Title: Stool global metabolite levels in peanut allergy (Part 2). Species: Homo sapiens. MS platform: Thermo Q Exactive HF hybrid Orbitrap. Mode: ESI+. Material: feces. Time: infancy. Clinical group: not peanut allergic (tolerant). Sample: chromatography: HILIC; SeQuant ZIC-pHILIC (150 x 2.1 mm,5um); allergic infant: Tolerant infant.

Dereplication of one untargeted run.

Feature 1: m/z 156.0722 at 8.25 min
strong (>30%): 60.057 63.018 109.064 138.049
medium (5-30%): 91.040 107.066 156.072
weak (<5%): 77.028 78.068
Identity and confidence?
Not annotated.

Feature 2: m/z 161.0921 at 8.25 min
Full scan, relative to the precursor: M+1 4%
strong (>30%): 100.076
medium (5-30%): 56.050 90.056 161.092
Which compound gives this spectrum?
Assigned ions: 100.076 C5H10NO+, 90.056 C3H8NO2+. Likely formula C6H12N2O3 ([M+H]+, ion C6H13N2O3+).
Ranked candidates for C6H12N2O3 [M+H]+: 0.35 5-(carbamoylamino)pentanoic acid, NC(=O)NCCCCC(=O)O; 0.65 other

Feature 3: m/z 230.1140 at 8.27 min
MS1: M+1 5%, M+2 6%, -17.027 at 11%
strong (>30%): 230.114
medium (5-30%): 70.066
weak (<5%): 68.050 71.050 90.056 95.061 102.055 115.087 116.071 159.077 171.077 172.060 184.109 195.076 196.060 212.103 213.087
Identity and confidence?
Fragments: 213.087 C9H13N2O4+, 184.109 C8H14N3O2+, 172.060 C7H10NO4+, 70.066 C4H8N+. Best ion formula, uncertain: C9H16N3O4+.
Ranked candidates for C9H15N3O4 [M+H]+: 0.08 CC(NC(=O)C1C(O)CC(=N)N1C)C(=O)O (in silico); 0.03 prolylasparagine, NC(=O)CC(NC(=O)C1CCCN1)C(=O)O; 0.89 other
